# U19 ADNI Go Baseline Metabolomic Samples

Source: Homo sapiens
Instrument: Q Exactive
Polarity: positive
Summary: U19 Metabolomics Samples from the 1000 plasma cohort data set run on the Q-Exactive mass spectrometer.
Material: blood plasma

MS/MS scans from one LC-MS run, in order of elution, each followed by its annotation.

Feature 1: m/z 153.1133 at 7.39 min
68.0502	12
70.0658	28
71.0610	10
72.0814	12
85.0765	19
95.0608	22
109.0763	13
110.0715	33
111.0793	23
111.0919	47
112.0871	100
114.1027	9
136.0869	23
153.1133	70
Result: The ion is C7H13N4+. (p = 1.00).
Annotated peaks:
153.1133: precursor
136.0869: C7H10N3+ (loss of NH3)
114.1027: C5H12N3+ (loss of C2HN)
112.0871: C5H10N3+ (loss of C2H3N)
111.0919: C6H11N2+ (loss of CH2N2)
110.0715: C5H8N3+ (loss of C2H5N)
109.0763: C6H9N2+ (loss of CH4N2)
95.0608: C5H7N2+ (loss of C2H6N2)
85.0765: C4H9N2+ (loss of C3H4N2)
72.0814: C4H10N+ (loss of C3H3N3)
71.0610: C3H7N2+ (loss of C4H6N2)
70.0658: C4H8N+ (loss of C3H5N3)
68.0502: C4H6N+ (loss of C3H7N3)

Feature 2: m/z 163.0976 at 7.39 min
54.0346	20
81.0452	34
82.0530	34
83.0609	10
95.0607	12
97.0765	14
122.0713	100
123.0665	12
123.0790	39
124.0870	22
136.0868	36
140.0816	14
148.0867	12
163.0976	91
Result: The ion is C8H11N4+. (p = 1.00).
Annotated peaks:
163.0976: precursor
136.0868: C7H10N3+ (loss of HCN)
124.0870: C6H10N3+ (loss of C2HN)
123.0790: C6H9N3+•
123.0665: C5H7N4+ (loss of C3H4)
122.0713: C6H8N3+ (loss of C2H3N)
97.0765: C5H9N2+ (loss of C3H2N2)
95.0607: C5H7N2+ (loss of C3H4N2)
83.0609: C4H7N2+ (loss of C4H4N2)
81.0452: C4H5N2+ (loss of C4H6N2)
54.0346: C3H4N+

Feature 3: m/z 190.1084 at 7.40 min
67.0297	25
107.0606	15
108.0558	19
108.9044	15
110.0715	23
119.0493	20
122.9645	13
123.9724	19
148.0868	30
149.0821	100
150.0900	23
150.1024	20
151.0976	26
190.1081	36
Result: The ion is C9H12N5+. (p = 0.99).
Annotated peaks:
190.1081: precursor
151.0976: C7H11N4+ (loss of C2HN)
150.1024: C8H12N3+ (loss of CN2)
150.0900: C7H10N4+•
149.0821: C7H9N4+ (loss of C2H3N)
148.0868: C8H10N3+ (loss of CH2N2)
110.0715: C5H8N3+ (loss of C4H4N2)
108.0558: C5H6N3+ (loss of C4H6N2)
107.0606: C6H7N2+ (loss of C3H5N3)
67.0297: C3H3N2+

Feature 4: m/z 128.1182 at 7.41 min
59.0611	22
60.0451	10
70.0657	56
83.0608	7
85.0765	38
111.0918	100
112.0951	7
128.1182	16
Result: The ion is C6H14N3+. (p = 1.00).
Possible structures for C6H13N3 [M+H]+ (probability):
2-(2-methyl-4,5-dihydroimidazol-1-yl)ethanamine, CC1=NCCN1CCN: 0.10
not listed: 0.90
Annotated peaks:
128.1182: precursor
111.0918: C6H11N2+ (loss of NH3)
85.0765: C4H9N2+ (loss of C2H5N)
83.0608: C4H7N2+ (loss of C2H7N)
70.0657: C4H8N+ (loss of C2H6N2)
59.0611: C2H7N2+ (loss of C4H7N)

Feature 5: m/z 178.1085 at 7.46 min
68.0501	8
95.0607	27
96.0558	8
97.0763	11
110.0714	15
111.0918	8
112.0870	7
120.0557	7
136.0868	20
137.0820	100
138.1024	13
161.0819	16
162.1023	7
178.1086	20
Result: The ion is C8H12N5+. (p = 1.00).
Annotated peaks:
178.1086: precursor
161.0819: C8H9N4+ (loss of NH3)
138.1024: C7H12N3+ (loss of CN2)
137.0820: C6H9N4+ (loss of C2H3N)
136.0868: C7H10N3+ (loss of CH2N2)
120.0557: C6H6N3+ (loss of C2H6N2)
112.0870: C5H10N3+ (loss of C3H2N2)
111.0918: C6H11N2+ (loss of C2HN3)
110.0714: C5H8N3+ (loss of C3H4N2)
97.0763: C5H9N2+ (loss of C3H3N3)
96.0558: C4H6N3+ (loss of C4H6N2)
95.0607: C5H7N2+ (loss of C3H5N3)
68.0501: C4H6N+
